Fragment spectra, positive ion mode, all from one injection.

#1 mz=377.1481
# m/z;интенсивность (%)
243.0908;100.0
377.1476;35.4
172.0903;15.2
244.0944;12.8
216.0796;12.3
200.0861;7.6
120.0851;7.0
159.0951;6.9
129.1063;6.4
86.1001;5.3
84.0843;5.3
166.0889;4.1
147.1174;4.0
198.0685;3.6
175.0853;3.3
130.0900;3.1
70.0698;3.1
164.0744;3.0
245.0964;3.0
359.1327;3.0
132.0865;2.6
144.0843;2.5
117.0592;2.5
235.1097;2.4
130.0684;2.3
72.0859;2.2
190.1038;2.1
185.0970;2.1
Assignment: Best structure, with high confidence: Riboflavin, Cc1cc2nc3c(=O)[nH]c(=O)nc-3n(CC(O)C(O)C(O)CO)c2cc1C (C17H20N4O6, [M+H]+). Elutes at 3.2 min.
Fragment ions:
377.1476 = C17H21N4O6+ (precursor)
172.0903 = C12H12O+•
147.1174 = C11H15+
Chance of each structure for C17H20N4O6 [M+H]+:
Riboflavin, Cc1cc2nc3c(=O)[nH]c(=O)nc-3n(CC(O)C(O)C(O)CO)c2cc1C, p=0.90
not listed, p=0.10

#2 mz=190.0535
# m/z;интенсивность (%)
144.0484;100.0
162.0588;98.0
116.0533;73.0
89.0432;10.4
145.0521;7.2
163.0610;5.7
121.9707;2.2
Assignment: Ion C7H12NO3S+, likely [M+H]+ of C7H11NO3S; structure open. Likely class: Carboxylic acids and derivatives. Elutes at 3.6 min.
Fragment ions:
162.0588 = C6H12NO2S+ loss of CO
144.0484 = C6H10NOS+ loss of CH2O2
116.0533 = C5H10NS+ loss of C2H2O3
89.0432 = C4H9S+
Chance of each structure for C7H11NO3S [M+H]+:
CC(NC1CCSC1=O)C(=O)O, p=0.10
CC1(C)SCC(C(=O)O)N1C=O, p=0.10
3-[formyl(methyl)amino]thiolane-3-carboxylic acid, CN(C=O)C1(C(=O)O)CCSC1, p=0.05
3-formyl-5,5-dimethyl-1,3-thiazolidine-4-carboxylic acid, CC1(C)SCN(C=O)C1C(=O)O, p=0.04
6,6-dimethyl-5-oxothiomorpholine-3-carboxylic acid, CC1(C)SCC(C(=O)O)NC1=O, p=0.04
not listed, p=0.67

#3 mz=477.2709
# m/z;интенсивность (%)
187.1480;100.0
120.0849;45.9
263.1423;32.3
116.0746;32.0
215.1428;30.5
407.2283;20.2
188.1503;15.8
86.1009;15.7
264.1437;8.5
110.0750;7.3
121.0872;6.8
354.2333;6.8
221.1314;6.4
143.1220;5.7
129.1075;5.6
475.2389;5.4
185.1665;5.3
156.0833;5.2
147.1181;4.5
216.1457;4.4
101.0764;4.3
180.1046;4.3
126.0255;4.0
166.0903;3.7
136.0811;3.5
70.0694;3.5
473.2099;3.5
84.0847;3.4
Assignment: Ion C24H37N4O6+, likely [M+H]+ of C24H36N4O6; structure open. Likely class: Polypeptides. Elutes at 3.7 min.
Fragment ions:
407.2283 = C20H31N4O5+ loss of C4H6O
263.1423 = C14H19N2O3+
221.1314 = C12H17N2O2+
187.1480 = C14H19+
185.1665 = C10H21N2O+
147.1181 = C11H15+
Chance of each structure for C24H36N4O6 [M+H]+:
CCC(C)C(NC(=O)C(N)C(C)O)C(=O)NC(Cc1ccccc1)C(=O)N1CCCC1C(=O)O (in silico), p=0.13
CC(C)CC(NC(=O)C(N)C(C)O)C(=O)NC(Cc1ccccc1)C(=O)N1CCCC1C(=O)O (in silico), p=0.08
not listed, p=0.79

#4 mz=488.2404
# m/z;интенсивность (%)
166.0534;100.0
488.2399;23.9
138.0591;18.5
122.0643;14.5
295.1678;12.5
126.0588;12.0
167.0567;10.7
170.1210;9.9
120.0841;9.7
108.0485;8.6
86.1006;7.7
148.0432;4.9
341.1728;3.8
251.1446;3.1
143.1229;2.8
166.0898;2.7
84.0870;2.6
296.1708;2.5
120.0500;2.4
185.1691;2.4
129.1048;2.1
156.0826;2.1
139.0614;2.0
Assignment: Formula only (level 4): ion C21H33F3N7OS+; adduct uncertain. Elutes at 3.7 min.
Fragment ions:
488.2399 = C21H33F3N7OS+ (precursor)
122.0643 = C4H12NOS+
120.0841 = C5H14NS+
108.0485 = C3H10NOS+

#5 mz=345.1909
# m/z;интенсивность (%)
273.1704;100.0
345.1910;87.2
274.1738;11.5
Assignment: Ion C15H30NaO7+, likely [M+Na]+ of C15H30O7; structure open. Elutes at 4.0 min.
Chance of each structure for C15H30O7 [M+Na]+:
CC(O)COC(C)COC(C)COC(C)COCCC(=O)O, p=0.22
CC(O)COC(C)COC(C)COC(C)COC(C)C(=O)O (in silico), p=0.12
CCCCOCCOCCOCCOCCOCCC(=O)O, p=0.07
not listed, p=0.59

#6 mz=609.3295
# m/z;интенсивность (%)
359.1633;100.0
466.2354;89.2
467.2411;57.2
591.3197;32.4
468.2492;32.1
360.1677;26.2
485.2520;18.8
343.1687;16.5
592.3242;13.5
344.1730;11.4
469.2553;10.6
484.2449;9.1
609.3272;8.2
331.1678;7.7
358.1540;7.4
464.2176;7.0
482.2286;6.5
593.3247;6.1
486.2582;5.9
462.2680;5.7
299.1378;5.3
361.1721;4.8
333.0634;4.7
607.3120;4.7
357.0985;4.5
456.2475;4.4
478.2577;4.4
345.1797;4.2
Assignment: Ion C33H45N4O7+, likely [M+H]+ of C33H44N4O7; structure open. Likely class: Tetrapyrroles and derivatives. Elutes at 4.2 min.
Fragment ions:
609.3272 = C33H45N4O7+ (precursor)
591.3197 = C33H43N4O6+ loss of H2O
485.2520 = C26H35N3O6+•
484.2449 = C26H34N3O6+
482.2286 = C26H32N3O6+
478.2577 = C24H36N3O7+
468.2492 = C26H34N3O5+
467.2411 = C26H33N3O5+•
466.2354 = C26H32N3O5+
464.2176 = C26H30N3O5+
462.2680 = C29H36NO4+
359.1633 = C19H23N2O5+
357.0985 = C19H17O7+
345.1797 = C14H25N4O6+
344.1730 = C16H26NO7+
343.1687 = C19H23N2O4+
333.0634 = C17H9N4O4+
331.1678 = C18H23N2O4+
299.1378 = C12H19N4O5+

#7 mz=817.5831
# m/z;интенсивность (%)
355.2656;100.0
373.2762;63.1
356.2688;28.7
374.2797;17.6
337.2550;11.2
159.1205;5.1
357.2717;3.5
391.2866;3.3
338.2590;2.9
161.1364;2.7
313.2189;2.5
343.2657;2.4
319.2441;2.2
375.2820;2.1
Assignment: Best ion formula, uncertain: C48H81O10+. Elutes at 5.0 min.
Fragment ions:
373.2762 = C24H37O3+
355.2656 = C24H35O2+
337.2550 = C24H33O+
Chance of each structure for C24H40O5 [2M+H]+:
cholic acid, CC(CCC(=O)O)C1CCC2C3C(O)CC4CC(O)CCC4(C)C3CC(O)C12C, p=0.30
not listed, p=0.70

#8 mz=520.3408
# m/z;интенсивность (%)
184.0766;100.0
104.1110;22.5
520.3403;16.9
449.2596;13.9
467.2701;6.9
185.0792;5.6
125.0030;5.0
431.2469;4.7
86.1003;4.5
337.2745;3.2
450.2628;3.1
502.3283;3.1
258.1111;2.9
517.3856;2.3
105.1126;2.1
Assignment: LPC 18:2, C26H50NO7P, [M+H]+ (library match). The chain is known only by its carbons and double bonds. Elutes at 6.4 min.
Fragment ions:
520.3403 = C26H51NO7P+ (precursor)
184.0766 = C12H10NO+

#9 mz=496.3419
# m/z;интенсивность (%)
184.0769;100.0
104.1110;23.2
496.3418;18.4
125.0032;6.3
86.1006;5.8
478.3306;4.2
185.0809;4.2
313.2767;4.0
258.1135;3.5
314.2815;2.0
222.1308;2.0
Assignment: Lipid LPC 16:0 (C24H51NO7P, [M]+), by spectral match. The spectrum gives chain length, not branching or attachment site. (lysophosphatidylcholine). Elutes at 6.6 min.
Fragment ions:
496.3418 = C24H51NO7P+ (precursor)
478.3306 = C24H49NO6P+ loss of H2O
313.2767 = C19H37O3+
184.0769 = C12H10NO+

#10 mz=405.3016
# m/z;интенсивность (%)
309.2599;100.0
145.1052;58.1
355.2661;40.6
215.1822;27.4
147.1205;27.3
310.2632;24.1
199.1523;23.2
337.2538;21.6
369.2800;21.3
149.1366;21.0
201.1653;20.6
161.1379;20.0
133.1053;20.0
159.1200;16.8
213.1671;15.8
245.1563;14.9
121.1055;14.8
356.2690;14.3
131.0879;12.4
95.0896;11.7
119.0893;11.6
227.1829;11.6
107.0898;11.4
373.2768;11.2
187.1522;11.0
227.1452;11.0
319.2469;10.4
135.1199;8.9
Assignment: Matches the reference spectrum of methyl (3alpha)-3-hydroxy-12-oxocholan-24-oate. Formula C25H40O4, ion [M+H]+, structure COC(=O)CCC(C)C1CCC2C3CCC4CC(O)CCC4(C)C3CC(=O)C12C. Elutes at 6.7 min.
Fragment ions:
373.2768 = C24H37O3+ loss of CH4O
369.2800 = C25H37O2+ loss of 2 H2O
355.2661 = C24H35O2+ loss of CH6O2
337.2538 = C24H33O+ loss of CH8O3
309.2599 = C23H33+ loss of C2H8O4
245.1563 = C16H21O2+
215.1822 = C16H23+
201.1653 = C15H21+

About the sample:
Sample origin: Mus musculus
Instrument: impact
Run details: material: feces; health: Chagas disease (infected); treatment: Trypanosoma cruzi infection (CL+Luc); infection phase: post; latitude and longitude as deposited: 32.84 N, 117.26 W; method: LC-MS C18 positive ESI, maXis Impact; time: day 17 post-infection; extract: 50% methanol
Tags: Chagas, fecal, Trypanosoma cruzi
